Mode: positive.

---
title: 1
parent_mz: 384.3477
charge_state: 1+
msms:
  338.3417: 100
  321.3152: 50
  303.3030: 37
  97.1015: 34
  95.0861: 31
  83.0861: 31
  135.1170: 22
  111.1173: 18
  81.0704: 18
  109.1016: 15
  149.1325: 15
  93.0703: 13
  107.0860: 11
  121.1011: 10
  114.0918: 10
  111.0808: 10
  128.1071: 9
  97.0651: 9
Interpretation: Ion C23H46NO3+, likely [M+H]+ of C23H45NO3; structure open. Retention 559 s.
Fragment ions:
  81.0704 C6H9+
  83.0861 C6H11+
  93.0703 C7H9+
  95.0861 C7H11+
  97.0651 C6H9O+
  97.1015 C7H13+
  107.0860 C8H11+
  109.1016 C8H13+
  111.0808 C7H11O+
  111.1173 C8H15+
  114.0918 C6H12NO+
  121.1011 C9H13+
  128.1071 C7H14NO+
  135.1170 C10H15+
  149.1325 C11H17+
  321.3152 C22H41O+ (loss of CH5NO2)
  338.3417 C22H44NO+ (loss of CH2O2)
Chance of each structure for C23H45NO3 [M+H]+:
  23-amino-23-oxotricosanoic acid, NC(=O)CCCCCCCCCCCCCCCCCCCCCC(=O)O: 0.14
  other: 0.86

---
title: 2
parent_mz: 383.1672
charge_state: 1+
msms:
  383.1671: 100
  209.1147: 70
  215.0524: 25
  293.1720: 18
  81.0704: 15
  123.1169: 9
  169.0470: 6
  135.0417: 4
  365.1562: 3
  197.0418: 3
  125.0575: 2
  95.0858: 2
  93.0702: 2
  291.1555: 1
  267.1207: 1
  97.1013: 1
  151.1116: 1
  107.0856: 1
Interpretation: Ion C17H28NaO8+, likely [M+Na]+ of C17H28O8; structure open. Retention 255 s.
Fragment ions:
  81.0704 C6H9+
  123.1169 C9H15+
  135.0417 C6H8NaO2+
  169.0470 C6H10NaO4+
  209.1147 C10H18NaO3+ (loss of C7H10O5)
  215.0524 C7H12NaO6+ (loss of C10H16O2)
  293.1720 C15H26NaO4+ (loss of C2H2O4)
  383.1671 C17H28NaO8+ precursor

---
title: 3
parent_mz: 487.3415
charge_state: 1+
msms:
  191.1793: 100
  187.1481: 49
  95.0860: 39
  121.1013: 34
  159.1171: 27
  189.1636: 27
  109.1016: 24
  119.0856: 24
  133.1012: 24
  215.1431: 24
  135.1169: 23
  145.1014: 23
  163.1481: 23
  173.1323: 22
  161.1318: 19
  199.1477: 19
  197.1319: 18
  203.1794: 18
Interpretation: Ion C30H47O5+, likely [M+H]+ of C30H46O5; structure open. Retention 364 s.
Fragment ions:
  95.0860 C7H11+
  109.1016 C8H13+
  119.0856 C9H11+
  121.1013 C9H13+
  133.1012 C10H13+
  135.1169 C10H15+
  145.1014 C11H13+
  159.1171 C12H15+
  161.1318 C12H17+
  163.1481 C12H19+
  173.1323 C13H17+
  187.1481 C14H19+
  189.1636 C14H21+
  191.1793 C14H23+
  197.1319 C15H17+
  199.1477 C15H19+
  203.1794 C15H23+
  215.1431 C15H19O+

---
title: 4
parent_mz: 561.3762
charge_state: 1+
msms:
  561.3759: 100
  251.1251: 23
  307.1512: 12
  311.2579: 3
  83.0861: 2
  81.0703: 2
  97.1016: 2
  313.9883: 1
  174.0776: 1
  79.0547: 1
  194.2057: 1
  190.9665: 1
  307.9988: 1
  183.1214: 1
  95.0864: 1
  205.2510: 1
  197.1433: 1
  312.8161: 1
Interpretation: Ion C31H54NaO7+, likely [M+Na]+ of C31H54O7; structure open. Class: Glycerolipids. Retention 554 s.
Fragment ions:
  79.0547 C6H7+
  81.0703 C6H9+
  83.0861 C6H11+
  95.0864 C7H11+
  97.1016 C7H13+
  251.1251 C12H20NaO4+
  307.1512 C15H24NaO5+
  311.2579 C19H35O3+
  561.3759 C31H54NaO7+ precursor

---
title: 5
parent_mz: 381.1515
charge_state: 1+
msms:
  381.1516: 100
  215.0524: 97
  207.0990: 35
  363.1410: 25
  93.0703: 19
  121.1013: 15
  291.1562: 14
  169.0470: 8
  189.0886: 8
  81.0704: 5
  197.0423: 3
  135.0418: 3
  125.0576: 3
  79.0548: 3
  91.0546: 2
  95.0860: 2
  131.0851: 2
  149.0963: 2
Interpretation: Ion C17H26NaO8+, likely [M+Na]+ of C17H26O8; structure open. Retention 249 s.
Fragment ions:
  81.0704 C6H9+
  93.0703 C7H9+
  121.1013 C9H13+
  169.0470 C6H10NaO4+
  189.0886 C10H14NaO2+ (loss of C7H12O6)
  207.0990 C10H16NaO3+ (loss of C7H10O5)
  215.0524 C7H12NaO6+ (loss of C10H14O2)
  291.1562 C15H24NaO4+ (loss of C2H2O4)
  363.1410 C17H24NaO7+ (loss of H2O)
  381.1516 C17H26NaO8+ precursor

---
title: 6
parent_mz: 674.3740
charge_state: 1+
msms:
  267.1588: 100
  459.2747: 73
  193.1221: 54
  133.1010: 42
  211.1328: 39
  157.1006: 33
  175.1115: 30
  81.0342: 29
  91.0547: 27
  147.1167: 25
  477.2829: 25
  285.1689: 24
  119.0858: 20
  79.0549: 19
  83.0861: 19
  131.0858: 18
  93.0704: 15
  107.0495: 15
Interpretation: Ion C33H56NO13+, likely [M+NH4]+ of C33H52O13; structure open. Retention 275 s.
Fragment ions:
  79.0549 C6H7+
  81.0342 C5H5O+
  83.0861 C6H11+
  91.0547 C7H7+
  93.0704 C7H9+
  107.0495 C7H7O+
  119.0858 C9H11+
  131.0858 C10H11+
  133.1010 C10H13+
  147.1167 C11H15+
  157.1006 C12H13+
  175.1115 C12H15O+
  193.1221 C12H17O2+
  211.1328 C12H19O3+
  267.1588 C15H23O4+
  285.1689 C15H25O5+

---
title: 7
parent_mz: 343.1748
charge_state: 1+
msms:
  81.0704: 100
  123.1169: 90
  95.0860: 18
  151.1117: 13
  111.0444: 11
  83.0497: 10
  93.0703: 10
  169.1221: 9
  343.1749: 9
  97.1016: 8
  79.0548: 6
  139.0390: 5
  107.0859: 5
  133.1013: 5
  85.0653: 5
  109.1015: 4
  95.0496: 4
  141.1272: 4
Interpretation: Composition C17H27O7+; not identified further. Retention 255 s.
Fragment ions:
  79.0548 C6H7+
  81.0704 C6H9+
  83.0497 C5H7O+
  85.0653 C5H9O+
  93.0703 C7H9+
  95.0496 C6H7O+
  95.0860 C7H11+
  97.1016 C7H13+
  107.0859 C8H11+
  109.1015 C8H13+
  111.0444 C6H7O2+
  123.1169 C9H15+
  133.1013 C10H13+
  139.0390 C7H7O3+
  151.1117 C10H15O+ (loss of C7H12O6)
  169.1221 C10H17O2+ (loss of C7H10O5)
  343.1749 C17H27O7+ precursor

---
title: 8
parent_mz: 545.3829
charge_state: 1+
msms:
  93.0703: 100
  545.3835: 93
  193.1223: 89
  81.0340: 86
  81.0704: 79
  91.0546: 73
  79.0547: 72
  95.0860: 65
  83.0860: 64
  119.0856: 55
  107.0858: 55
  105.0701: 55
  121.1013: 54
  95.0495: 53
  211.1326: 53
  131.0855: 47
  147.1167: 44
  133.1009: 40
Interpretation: Composition C33H53O6+; not identified further. Retention 347 s.
Fragment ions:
  79.0547 C6H7+
  81.0340 C5H5O+
  81.0704 C6H9+
  83.0860 C6H11+
  91.0546 C7H7+
  93.0703 C7H9+
  95.0495 C6H7O+
  95.0860 C7H11+
  105.0701 C8H9+
  107.0858 C8H11+
  119.0856 C9H11+
  121.1013 C9H13+
  131.0855 C10H11+
  133.1009 C10H13+
  147.1167 C11H15+
  193.1223 C12H17O2+
  211.1326 C12H19O3+
  545.3835 C33H53O6+ precursor

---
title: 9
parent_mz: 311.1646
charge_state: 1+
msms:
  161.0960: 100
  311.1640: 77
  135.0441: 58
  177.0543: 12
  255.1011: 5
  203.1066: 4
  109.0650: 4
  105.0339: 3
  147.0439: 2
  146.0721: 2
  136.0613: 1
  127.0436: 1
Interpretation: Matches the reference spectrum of Avobenzone. Formula C20H22O3, ion [M+H]+, structure COc1ccc(C(=O)CC(=O)c2ccc(C(C)(C)C)cc2)cc1. Belongs to Phenylpropanoids and polyketides / Linear 1,3-diarylpropanoids. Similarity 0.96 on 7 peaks. Retention 503 s.
Fragment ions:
  105.0339 C7H5O+ benzoyl
  135.0441 C8H7O2+ methylenedioxybenzyl or methoxybenzoyl
  147.0439 C9H7O2+ (loss of C11H16O)
  161.0960 C11H13O+ (*C(=O)c1ccc(C(C)(C)C)cc1)
  177.0543 C10H9O3+ (*C(=O)CC(=O)c1ccc(OC)cc1)
  203.1066 C13H15O2+ (*C(=O)CC(=O)c1ccc(C(C)(C)C)cc1)
  255.1011 C16H15O3+ (*c1ccc(C(=O)CC(=O)c2ccc(OC)cc2)cc1)
  311.1640 C20H23O3+ precursor

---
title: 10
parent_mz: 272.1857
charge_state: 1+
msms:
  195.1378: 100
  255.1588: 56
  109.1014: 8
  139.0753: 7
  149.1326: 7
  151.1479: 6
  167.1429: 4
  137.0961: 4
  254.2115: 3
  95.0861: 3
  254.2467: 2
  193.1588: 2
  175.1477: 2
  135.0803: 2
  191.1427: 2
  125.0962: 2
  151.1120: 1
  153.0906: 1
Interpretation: Composition C14H26NO4+; not identified further. Retention 290 s.
Fragment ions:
  109.1014 C8H13+ (loss of C6H13NO4)
  139.0753 C8H11O2+ (loss of C6H15NO2)
  149.1326 C11H17+ (loss of C3H9NO4)
  151.1479 C11H19+ (loss of C3H7NO4)
  167.1429 C11H19O+ (loss of C3H7NO3)
  195.1378 C12H19O2+ (loss of C2H7NO2)
  255.1588 C14H23O4+ (loss of NH3)

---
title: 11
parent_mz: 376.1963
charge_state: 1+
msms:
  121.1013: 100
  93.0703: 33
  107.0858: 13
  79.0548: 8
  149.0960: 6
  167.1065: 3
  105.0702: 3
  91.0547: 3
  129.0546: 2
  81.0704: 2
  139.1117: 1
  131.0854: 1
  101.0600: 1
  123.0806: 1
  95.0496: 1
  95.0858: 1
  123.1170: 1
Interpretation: Ion C17H30NO8+, likely [M+NH4]+ of C17H26O8; structure open. Retention 249 s.
Fragment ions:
  79.0548 C6H7+
  93.0703 C7H9+
  107.0858 C8H11+
  121.1013 C9H13+
  149.0960 C10H13O+

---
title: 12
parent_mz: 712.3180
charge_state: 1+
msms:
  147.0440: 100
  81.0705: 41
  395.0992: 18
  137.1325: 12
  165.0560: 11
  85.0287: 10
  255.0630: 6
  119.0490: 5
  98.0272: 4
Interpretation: Ion C34H50NO15+, likely [M+NH4]+ of C34H46O15; structure open. Retention 274 s.
Fragment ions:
  81.0705 C6H9+
  85.0287 C4H5O2+
  119.0490 C8H7O+
  137.1325 C10H17+
  147.0440 C9H7O2+

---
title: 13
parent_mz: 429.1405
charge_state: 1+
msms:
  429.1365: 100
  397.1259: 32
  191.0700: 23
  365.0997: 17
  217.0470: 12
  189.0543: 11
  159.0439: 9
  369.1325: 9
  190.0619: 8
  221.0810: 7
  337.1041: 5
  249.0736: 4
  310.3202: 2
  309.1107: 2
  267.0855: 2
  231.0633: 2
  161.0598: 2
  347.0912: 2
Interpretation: No confident match or formula. Retention 299 s.

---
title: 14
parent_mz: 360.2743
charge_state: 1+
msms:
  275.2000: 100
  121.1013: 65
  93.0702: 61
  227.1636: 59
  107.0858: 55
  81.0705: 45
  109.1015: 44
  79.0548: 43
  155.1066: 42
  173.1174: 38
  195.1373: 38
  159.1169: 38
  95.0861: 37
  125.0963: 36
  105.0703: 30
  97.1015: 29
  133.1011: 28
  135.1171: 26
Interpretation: Ion C19H38NO5+, likely [M+NH4]+ of C19H34O5; structure open. Retention 279 s.
Fragment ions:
  79.0548 C6H7+
  81.0705 C6H9+
  93.0702 C7H9+
  95.0861 C7H11+
  97.1015 C7H13+
  105.0703 C8H9+
  107.0858 C8H11+
  109.1015 C8H13+
  121.1013 C9H13+
  125.0963 C8H13O+
  133.1011 C10H13+
  135.1171 C10H15+
  155.1066 C9H15O2+
  159.1169 C12H15+
  173.1174 C9H17O3+ (loss of C10H21NO2)
  195.1373 C12H19O2+ (loss of C7H19NO3)
  227.1636 C13H23O3+ (loss of C6H15NO2)
  275.2000 C18H27O2+ (loss of CH11NO3)

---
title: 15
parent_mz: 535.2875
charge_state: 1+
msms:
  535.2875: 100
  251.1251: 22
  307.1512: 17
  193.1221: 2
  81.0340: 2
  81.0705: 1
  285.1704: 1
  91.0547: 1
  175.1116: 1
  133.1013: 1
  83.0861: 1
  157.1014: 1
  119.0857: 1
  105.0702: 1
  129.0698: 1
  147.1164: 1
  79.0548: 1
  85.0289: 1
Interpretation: Ion C27H44NaO9+, likely [M+Na]+ of C27H44O9; structure open. Retention 283 s.
Fragment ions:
  81.0340 C5H5O+
  81.0705 C6H9+
  83.0861 C6H11+
  91.0547 C7H7+
  119.0857 C9H11+
  133.1013 C10H13+
  157.1014 C12H13+
  175.1116 C12H15O+
  193.1221 C12H17O2+
  251.1251 C12H20NaO4+
  285.1704 C15H25O5+
  307.1512 C15H24NaO5+
  535.2875 C27H44NaO9+ precursor

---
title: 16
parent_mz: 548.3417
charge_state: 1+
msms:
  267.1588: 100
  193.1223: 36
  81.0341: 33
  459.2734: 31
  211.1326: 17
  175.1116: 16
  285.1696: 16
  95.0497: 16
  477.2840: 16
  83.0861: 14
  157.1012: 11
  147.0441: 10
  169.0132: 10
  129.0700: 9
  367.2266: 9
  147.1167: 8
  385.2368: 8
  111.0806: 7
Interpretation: Ion C27H50NO10+, likely [M+NH4]+ of C27H46O10; structure open. Retention 261 s.
Fragment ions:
  81.0341 C5H5O+
  83.0861 C6H11+
  95.0497 C6H7O+
  111.0806 C7H11O+
  129.0700 C10H9+
  147.0441 C9H7O2+
  147.1167 C11H15+
  157.1012 C12H13+
  169.0132 C7H5O5+
  175.1116 C12H15O+
  193.1223 C12H17O2+
  211.1326 C12H19O3+
  267.1588 C15H23O4+
  285.1696 C15H25O5+
  385.2368 C24H33O4+ (loss of C3H17NO6)
  459.2734 C27H39O6+ (loss of H11NO4)
  477.2840 C27H41O7+ (loss of H9NO3)

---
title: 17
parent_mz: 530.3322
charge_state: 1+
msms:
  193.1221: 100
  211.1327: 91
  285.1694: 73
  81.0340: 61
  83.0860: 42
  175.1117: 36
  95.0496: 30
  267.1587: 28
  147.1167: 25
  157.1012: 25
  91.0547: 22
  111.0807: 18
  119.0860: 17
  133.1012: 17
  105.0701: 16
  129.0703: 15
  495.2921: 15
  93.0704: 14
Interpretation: Ion C27H48NO9+, likely [M+NH4]+ of C27H44O9; structure open. Retention 283 s.
Fragment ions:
  81.0340 C5H5O+
  83.0860 C6H11+
  91.0547 C7H7+
  93.0704 C7H9+
  95.0496 C6H7O+
  105.0701 C8H9+
  111.0807 C7H11O+
  119.0860 C9H11+
  129.0703 C10H9+
  133.1012 C10H13+
  147.1167 C11H15+
  157.1012 C12H13+
  175.1117 C12H15O+
  193.1221 C12H17O2+
  211.1327 C12H19O3+
  267.1587 C15H23O4+
  285.1694 C15H25O5+

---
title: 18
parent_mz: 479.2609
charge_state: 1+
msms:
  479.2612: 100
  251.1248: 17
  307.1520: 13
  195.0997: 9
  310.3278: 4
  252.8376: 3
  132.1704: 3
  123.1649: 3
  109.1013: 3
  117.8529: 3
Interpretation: Composition C24H40NaO8+; not identified further. Class: Benzene and substituted derivatives. This ion alone may not settle the call. Retention 294 s.
Fragment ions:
  109.1013 C8H13+
  195.0997 C9H16NaO3+
  251.1248 C12H20NaO4+
  307.1520 C15H24NaO5+ (loss of C9H16O3)
  479.2612 C24H40NaO8+ precursor

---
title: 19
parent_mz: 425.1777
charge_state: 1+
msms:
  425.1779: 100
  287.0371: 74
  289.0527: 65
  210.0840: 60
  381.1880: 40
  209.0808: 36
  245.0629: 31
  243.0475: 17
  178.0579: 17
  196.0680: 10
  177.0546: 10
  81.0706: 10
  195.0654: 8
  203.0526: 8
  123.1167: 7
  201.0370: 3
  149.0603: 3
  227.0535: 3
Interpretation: Ion C19H30NaO9+, likely [M+Na]+ of C19H30O9; structure open. Retention 254 s.
Fragment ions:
  81.0706 C6H9+
  123.1167 C9H15+
  149.0603 C9H9O2+
  177.0546 C10H9O3+
  195.0654 C10H11O4+
  201.0370 C6H10NaO6+
  203.0526 C6H12NaO6+
  209.0808 C11H13O4+
  227.0535 C8H12NaO6+ (loss of C11H18O3)
  243.0475 C8H12NaO7+ (loss of C11H18O2)
  245.0629 C8H14NaO7+ (loss of C11H16O2)
  287.0371 C9H12NaO9+ (loss of C10H18)
  289.0527 C9H14NaO9+ (loss of C10H16)
  381.1880 C18H30NaO7+ (loss of CO2)
  425.1779 C19H30NaO9+ precursor
Chance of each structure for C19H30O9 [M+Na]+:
  C=CC(C)(CCC=C(C)C)OC1OC(COC(=O)CC(=O)O)C(O)C(O)C1O: 0.30
  CC(C)=CCCC(C)=CCOC1OC(COC(=O)CC(=O)O)C(O)C(O)C1O: 0.27
  other: 0.43

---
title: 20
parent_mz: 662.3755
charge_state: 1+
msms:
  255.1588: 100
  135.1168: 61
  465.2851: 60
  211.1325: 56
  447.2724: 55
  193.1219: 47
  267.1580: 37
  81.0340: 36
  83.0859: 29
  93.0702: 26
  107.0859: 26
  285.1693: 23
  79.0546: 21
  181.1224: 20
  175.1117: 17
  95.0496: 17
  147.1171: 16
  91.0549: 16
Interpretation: Ion C32H56NO13+, likely [M+NH4]+ of C32H52O13; structure open. Retention 270 s.
Fragment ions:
  79.0546 C6H7+
  81.0340 C5H5O+
  83.0859 C6H11+
  91.0549 C7H7+
  93.0702 C7H9+
  95.0496 C6H7O+
  107.0859 C8H11+
  135.1168 C10H15+
  147.1171 C11H15+
  175.1117 C12H15O+
  181.1224 C11H17O2+
  193.1219 C12H17O2+
  211.1325 C12H19O3+
  255.1588 C14H23O4+
  285.1693 C15H25O5+
  465.2851 C26H41O7+ (loss of C6H15NO6)

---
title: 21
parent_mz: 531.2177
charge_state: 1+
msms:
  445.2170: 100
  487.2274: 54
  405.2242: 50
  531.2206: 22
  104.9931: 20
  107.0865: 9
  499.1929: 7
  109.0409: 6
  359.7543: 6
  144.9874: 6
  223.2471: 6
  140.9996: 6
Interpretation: Unknown. Retention 258 s.

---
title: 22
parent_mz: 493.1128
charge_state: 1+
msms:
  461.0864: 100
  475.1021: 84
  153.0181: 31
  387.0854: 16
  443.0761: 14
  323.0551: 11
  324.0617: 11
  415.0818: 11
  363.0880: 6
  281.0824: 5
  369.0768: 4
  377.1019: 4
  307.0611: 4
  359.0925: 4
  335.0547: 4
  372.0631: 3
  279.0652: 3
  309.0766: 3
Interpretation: Ion C26H21O10+, likely [M+H]+ of C26H20O10; structure open. Retention 278 s.
Fragment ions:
  153.0181 C7H5O4+
  323.0551 C18H11O6+ (loss of C8H10O4)
  369.0768 C23H13O5+ (loss of C3H8O5)
  377.1019 C22H17O6+ (loss of C4H4O4)
  415.0818 C24H15O7+ (loss of C2H6O3)
  443.0761 C25H15O8+ (loss of CH6O2)
  461.0864 C25H17O9+ (loss of CH4O)
  475.1021 C26H19O9+ (loss of H2O)

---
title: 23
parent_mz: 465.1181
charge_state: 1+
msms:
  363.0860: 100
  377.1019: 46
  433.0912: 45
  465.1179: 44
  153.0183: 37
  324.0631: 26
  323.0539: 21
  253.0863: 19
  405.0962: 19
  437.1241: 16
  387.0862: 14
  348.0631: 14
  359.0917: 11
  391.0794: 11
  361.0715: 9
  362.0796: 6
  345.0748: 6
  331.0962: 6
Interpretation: Composition C25H21O9+; not identified further. Retention 281 s.
Fragment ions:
  153.0183 C7H5O4+
  253.0863 C16H13O3+
  324.0631 C18H12O6+•
  331.0962 C21H15O4+ (loss of C4H6O5)
  348.0631 C20H12O6+•
  359.0917 C22H15O5+ (loss of C3H6O4)
  361.0715 C21H13O6+ (loss of C4H8O3)
  363.0860 C21H15O6+ (loss of C4H6O3)
  377.1019 C22H17O6+ (loss of C3H4O3)
  387.0862 C23H15O6+ (loss of C2H6O3)
  405.0962 C23H17O7+ (loss of C2H4O2)
  433.0912 C24H17O8+ (loss of CH4O)
  437.1241 C24H21O8+ (loss of CO)
  465.1179 C25H21O9+ precursor

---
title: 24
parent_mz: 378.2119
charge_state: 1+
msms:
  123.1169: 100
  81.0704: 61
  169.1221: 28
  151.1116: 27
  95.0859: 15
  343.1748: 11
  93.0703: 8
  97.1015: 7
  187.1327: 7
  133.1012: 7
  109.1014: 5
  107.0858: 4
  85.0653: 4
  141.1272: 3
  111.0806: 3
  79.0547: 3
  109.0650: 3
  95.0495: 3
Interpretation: Ion C17H32NO8+, likely [M+NH4]+ of C17H28O8; structure open. Retention 256 s.
Fragment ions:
  81.0704 C6H9+
  93.0703 C7H9+
  95.0859 C7H11+
  97.1015 C7H13+
  107.0858 C8H11+
  109.1014 C8H13+
  123.1169 C9H15+
  133.1012 C10H13+
  151.1116 C10H15O+
  169.1221 C10H17O2+
  187.1327 C10H19O3+ (loss of C7H13NO5)
  343.1748 C17H27O7+ (loss of H2O + NH3)

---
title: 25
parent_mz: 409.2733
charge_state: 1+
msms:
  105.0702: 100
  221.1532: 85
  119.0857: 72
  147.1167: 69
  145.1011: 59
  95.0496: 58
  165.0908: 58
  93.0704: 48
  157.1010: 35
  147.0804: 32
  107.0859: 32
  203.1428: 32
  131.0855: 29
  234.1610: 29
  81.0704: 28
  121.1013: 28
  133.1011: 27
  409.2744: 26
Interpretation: Composition C27H37O3+; not identified further. Class: Prenol lipids. Retention 430 s.
Fragment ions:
  81.0704 C6H9+
  93.0704 C7H9+
  95.0496 C6H7O+
  105.0702 C8H9+
  107.0859 C8H11+
  119.0857 C9H11+
  121.1013 C9H13+
  131.0855 C10H11+
  133.1011 C10H13+
  145.1011 C11H13+
  147.0804 C10H11O+
  147.1167 C11H15+
  157.1010 C12H13+
  165.0908 C10H13O2+
  203.1428 C14H19O+
  221.1532 C14H21O2+ (loss of C13H16O)
  234.1610 C15H22O2+•
  409.2744 C27H37O3+ precursor

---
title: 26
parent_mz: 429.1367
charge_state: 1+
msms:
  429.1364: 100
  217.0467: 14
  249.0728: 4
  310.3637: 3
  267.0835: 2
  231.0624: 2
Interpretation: Ion C17H26NaO11+, likely [M+Na]+ of C17H26O11; structure open. Class: Prenol lipids. Retention 441 s.
Fragment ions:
  217.0467 C10H10NaO4+
  231.0624 C11H12NaO4+ (loss of C6H14O7)
  249.0728 C11H14NaO5+ (loss of C6H12O6)
  267.0835 C11H16NaO6+ (loss of C6H10O5)
  429.1364 C17H26NaO11+ precursor
Chance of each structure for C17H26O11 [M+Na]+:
  Ipolamiide, COC(=O)C1=COC(OC2OC(CO)C(O)C(O)C2O)C2C(C)(O)CCC12O: 0.07
  5,9-epi-penstemoside, COC(=O)C1=COC(OC2OC(CO)C(O)C(O)C2O)C2C(C)CC(O)C12O: 0.07
  other: 0.86

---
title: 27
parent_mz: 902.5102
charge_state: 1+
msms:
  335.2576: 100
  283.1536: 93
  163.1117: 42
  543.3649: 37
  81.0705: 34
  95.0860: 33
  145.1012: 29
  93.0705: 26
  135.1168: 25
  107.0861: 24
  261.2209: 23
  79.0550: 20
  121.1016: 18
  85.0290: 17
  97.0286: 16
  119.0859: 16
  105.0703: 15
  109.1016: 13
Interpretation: Ion C45H76NO17+, likely [M+NH4]+ of C45H72O17; structure open. Retention 371 s.
Fragment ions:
  79.0550 C6H7+
  81.0705 C6H9+
  85.0290 C4H5O2+
  93.0705 C7H9+
  95.0860 C7H11+
  97.0286 C5H5O2+
  105.0703 C8H9+
  107.0861 C8H11+
  109.1016 C8H13+
  119.0859 C9H11+
  121.1016 C9H13+
  135.1168 C10H15+
  145.1012 C11H13+
  163.1117 C11H15O+
  261.2209 C18H29O+
  283.1536 C15H23O5+
  335.2576 C21H35O3+

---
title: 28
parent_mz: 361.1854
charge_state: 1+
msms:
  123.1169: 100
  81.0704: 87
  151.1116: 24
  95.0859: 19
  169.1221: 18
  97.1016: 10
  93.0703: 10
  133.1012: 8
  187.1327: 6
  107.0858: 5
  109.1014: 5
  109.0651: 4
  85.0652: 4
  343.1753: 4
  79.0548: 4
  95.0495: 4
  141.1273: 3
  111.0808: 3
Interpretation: Ion C17H29O8+, likely [M+H]+ of C17H28O8; structure open. Retention 256 s.
Fragment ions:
  81.0704 C6H9+
  85.0652 C5H9O+
  93.0703 C7H9+
  95.0859 C7H11+
  97.1016 C7H13+
  107.0858 C8H11+
  109.0651 C7H9O+
  109.1014 C8H13+
  123.1169 C9H15+
  133.1012 C10H13+
  151.1116 C10H15O+
  169.1221 C10H17O2+ (loss of C7H12O6)
  187.1327 C10H19O3+ (loss of C7H10O5)
  343.1753 C17H27O7+ (loss of H2O)

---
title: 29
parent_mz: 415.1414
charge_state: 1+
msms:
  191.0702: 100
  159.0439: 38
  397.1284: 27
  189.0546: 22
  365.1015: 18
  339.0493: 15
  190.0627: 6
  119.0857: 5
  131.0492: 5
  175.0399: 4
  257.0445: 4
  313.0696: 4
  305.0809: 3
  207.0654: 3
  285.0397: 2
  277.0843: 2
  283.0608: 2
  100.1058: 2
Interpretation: No annotation. Retention 276 s.

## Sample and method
Sample origin: Stachytarpheta cayennensis
MS platform: Q Exactive
Preparation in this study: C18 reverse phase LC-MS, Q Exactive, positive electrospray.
Material: plant
Latitude and longitude as deposited: 21.63 N, 158.04 W
Method: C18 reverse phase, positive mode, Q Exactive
Extract: methanol-water (4:1)
Study: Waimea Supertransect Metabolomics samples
